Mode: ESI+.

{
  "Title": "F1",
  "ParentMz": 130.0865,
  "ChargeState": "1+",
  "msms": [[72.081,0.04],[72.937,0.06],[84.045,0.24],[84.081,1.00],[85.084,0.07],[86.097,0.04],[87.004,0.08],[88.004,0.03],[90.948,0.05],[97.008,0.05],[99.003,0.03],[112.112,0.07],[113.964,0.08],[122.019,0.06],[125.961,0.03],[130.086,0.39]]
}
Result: Assigned ions: 84.081 C5H10N+, 84.045 C4H6NO+. Likely formula C6H11NO2 ([M+H]+, ion C6H12NO2+). Estimated probability 0.93. tR 0.3 min.
Possible structures for C6H11NO2 [M+H]+ (probability): Pipecolic acid, O=C(O)C1CCCCN1, p=17% | N-Methyl-L-proline, CN1CCCC1C(=O)O, p=4% | 4-Methyl-2-pyroolidine carboxylic acid, CC1CNC(C(=O)O)C1, p=4% | not listed, p=75%

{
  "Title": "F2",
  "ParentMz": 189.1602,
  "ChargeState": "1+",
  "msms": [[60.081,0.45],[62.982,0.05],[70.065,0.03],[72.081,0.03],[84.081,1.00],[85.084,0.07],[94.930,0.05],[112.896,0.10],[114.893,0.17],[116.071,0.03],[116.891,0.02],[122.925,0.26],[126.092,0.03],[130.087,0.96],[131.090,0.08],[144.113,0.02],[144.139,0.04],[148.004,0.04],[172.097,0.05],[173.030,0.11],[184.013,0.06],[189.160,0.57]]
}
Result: Composition C9H21N2O2+; not identified further. Likely class: Carboxylic acids and derivatives. Estimated probability 1.00. tR 0.3 min.

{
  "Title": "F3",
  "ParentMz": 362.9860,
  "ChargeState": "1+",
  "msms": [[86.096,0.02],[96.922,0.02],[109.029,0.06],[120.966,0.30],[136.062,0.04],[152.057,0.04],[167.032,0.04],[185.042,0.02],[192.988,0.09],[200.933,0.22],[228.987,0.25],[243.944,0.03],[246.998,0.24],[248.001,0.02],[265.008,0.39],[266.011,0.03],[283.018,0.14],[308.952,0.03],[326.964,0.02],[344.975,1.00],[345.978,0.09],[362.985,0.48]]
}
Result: Assigned ions: 344.975 C6H12NaO11P2+, 265.008 C6H11NaO8P+. Likely formula C6H14O12P2 ([M+Na]+, ion C6H14NaO12P2+). Likely class: Organooxygen compounds. Estimated probability 0.99. tR 0.5 min.
Possible structures for C6H14O12P2 [M+Na]+ (probability): 1,6-di-O-phosphono-fructose, O=C(COP(=O)(O)O)C(O)C(O)C(O)COP(=O)(O)O, p=48% | Fosfructose, O=P(O)(O)OCC1OC(O)(COP(=O)(O)O)C(O)C1O, p=13% | O=C(COP(=O)(O)O)C(O)C(O)C(CO)OP(=O)(O)O, p=5% | O=C(CO)C(OP(=O)(O)O)C(O)C(O)COP(=O)(O)O, p=4% | not listed, p=30%

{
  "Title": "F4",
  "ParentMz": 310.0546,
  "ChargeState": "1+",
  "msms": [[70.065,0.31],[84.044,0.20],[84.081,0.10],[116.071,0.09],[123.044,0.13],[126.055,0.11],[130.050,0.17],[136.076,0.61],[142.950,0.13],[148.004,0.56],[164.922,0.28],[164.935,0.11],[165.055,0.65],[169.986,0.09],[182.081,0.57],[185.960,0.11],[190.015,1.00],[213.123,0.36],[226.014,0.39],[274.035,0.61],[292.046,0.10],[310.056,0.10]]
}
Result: Main product ions: 274.035 C13H8NO6+, 165.055 C9H9O3+, 130.050 C5H8NO3+, 84.044 C4H6NO+. Level 4: C13H11NO8 | [M+H]+. tR 0.7 min.

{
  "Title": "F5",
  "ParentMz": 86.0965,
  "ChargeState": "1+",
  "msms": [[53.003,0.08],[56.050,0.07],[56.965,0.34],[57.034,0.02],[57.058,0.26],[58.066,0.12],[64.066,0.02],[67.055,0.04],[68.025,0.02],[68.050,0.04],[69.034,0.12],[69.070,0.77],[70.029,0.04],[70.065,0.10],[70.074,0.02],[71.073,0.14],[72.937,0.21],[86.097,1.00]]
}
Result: Assigned ions: 70.065 C4H8N+, 69.070 C5H9+, 58.066 C3H8N+, 56.050 C3H6N+. Composition C5H12N+; not identified further. Possibly formed in the source. Estimated probability 1.00. tR 0.7 min.

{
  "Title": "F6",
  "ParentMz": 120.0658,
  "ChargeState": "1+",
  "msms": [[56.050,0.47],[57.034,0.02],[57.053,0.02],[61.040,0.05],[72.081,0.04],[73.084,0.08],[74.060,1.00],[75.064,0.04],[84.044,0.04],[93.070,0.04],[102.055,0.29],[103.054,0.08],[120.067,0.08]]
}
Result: Peaks explained: 102.055 C4H8NO2+, 74.060 C3H8NO+, 56.050 C3H6N+. Likely formula C4H9NO3 ([M+H]+, ion C4H10NO3+). Likely class: Carboxylic acids and derivatives. Estimated probability 0.99. tR 0.7 min.
Possible structures for C4H9NO3 [M+H]+ (probability): threonine, CC(O)C(N)C(=O)O, p=16% | not listed, p=84%

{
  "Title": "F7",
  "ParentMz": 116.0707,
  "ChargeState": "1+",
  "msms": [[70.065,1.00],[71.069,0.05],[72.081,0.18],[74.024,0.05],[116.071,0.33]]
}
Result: Assigned ions: 74.024 C2H4NO2+, 72.081 C4H10N+, 70.065 C4H8N+. Composition C5H10NO2+; not identified further. Likely class: Carboxylic acids and derivatives. Possibly formed in the source. Estimated probability 1.00. tR 0.8 min.

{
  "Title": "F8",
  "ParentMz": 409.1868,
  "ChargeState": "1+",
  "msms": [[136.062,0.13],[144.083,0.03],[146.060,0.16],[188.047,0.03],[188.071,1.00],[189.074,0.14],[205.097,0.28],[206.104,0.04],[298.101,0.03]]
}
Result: Fragments: 205.097 C11H13N2O2+, 188.071 C11H10NO2+, 146.060 C9H8NO+. Composition C22H25N4O4+; not identified further. Likely class: Indoles and derivatives. Estimated probability 0.99. tR 1.1 min.
Possible structures for C11H12N2O2 [2M+H]+ (probability): Tryptophan, NC(Cc1c[nH]c2ccccc12)C(=O)O, p=30% | not listed, p=70%

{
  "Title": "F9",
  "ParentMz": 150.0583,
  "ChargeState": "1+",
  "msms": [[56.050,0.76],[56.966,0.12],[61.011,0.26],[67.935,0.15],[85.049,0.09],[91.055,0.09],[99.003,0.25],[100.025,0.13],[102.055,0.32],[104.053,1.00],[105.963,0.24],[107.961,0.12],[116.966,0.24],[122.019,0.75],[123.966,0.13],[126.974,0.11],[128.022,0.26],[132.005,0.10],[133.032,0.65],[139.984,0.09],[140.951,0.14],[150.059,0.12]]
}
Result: Assigned ions: 133.032 C5H9O2S+, 104.053 C4H10NS+, 56.050 C3H6N+. Composition C5H12NO2S+; not identified further. Likely class: Carboxylic acids and derivatives. Possibly formed in the source. Estimated probability 1.00. tR 1.2 min.

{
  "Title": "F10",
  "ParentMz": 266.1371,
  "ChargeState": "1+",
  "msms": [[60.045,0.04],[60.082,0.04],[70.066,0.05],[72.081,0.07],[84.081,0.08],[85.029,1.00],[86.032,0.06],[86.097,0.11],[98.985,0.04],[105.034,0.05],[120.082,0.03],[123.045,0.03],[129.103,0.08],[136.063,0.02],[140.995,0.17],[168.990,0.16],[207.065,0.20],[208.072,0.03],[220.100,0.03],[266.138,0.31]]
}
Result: Assigned ions: 207.065 C11H11O4+, 105.034 C7H5O+, 85.029 C4H5O2+, 60.082 C3H10N+. [M]+ of C14H20NO4. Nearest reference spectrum Benzoyl-carnitine, C[N+](C)(C)CC(CC(=O)O)OC(=O)c1ccccc1; the fit is partial, so an isomer is as likely. Class: Benzenoids > Benzene and substituted derivatives. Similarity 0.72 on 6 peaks. tR 1.7 min.

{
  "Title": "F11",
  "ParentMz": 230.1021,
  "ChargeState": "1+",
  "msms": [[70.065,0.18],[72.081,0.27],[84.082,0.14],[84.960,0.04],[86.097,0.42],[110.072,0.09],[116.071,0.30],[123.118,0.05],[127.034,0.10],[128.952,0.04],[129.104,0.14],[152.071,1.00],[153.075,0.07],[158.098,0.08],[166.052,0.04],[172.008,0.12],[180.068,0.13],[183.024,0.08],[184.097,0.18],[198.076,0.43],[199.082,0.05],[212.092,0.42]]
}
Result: Assigned ions: 212.092 C10H14NO4+, 198.076 C9H12NO4+, 152.071 C8H10NO2+, 116.071 C5H10NO2+, 86.097 C5H12N+, 72.081 C4H10N+. Likely formula C10H15NO5 ([M+H]+, ion C10H16NO5+). Estimated probability 0.94. tR 1.8 min.

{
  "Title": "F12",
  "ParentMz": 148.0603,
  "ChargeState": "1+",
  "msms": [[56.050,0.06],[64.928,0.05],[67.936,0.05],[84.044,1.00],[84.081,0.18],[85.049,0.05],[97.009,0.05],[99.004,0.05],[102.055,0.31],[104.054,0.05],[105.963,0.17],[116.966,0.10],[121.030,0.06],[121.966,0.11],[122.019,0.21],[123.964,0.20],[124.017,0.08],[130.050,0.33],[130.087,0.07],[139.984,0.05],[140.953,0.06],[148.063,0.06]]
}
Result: Fragment formulas: 130.050 C5H8NO3+, 102.055 C4H8NO2+, 84.044 C4H6NO+. Likely formula C5H9NO4 ([M+H]+, ion C5H10NO4+). Likely class: Carboxylic acids and derivatives. Estimated probability 0.90. tR 1.8 min.
Possible structures for C5H9NO4 [M+H]+ (probability): glutamic acid, NC(CCC(=O)O)C(=O)O, p=28% | 4-Hydroxyglutamate semialdehyde, NC(CC(O)C=O)C(=O)O, p=16% | not listed, p=56%

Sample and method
Organism: Mus musculus
Instrument: Q-Exactive
Study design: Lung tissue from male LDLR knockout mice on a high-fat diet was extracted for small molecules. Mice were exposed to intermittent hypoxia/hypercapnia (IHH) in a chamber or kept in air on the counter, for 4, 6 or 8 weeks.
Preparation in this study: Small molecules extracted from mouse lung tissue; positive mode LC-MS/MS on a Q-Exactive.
Run details: setting: On counter; time: 6 weeks; treatment: air control; latitude and longitude as deposited: 32.84 N, 117.26 W; method: positive mode LC-MS/MS, Q-Exactive; material: lung tissue; medium: high-fat diet; genotype: LDLR knockout
Title: Mouse Lung Tissue Extract
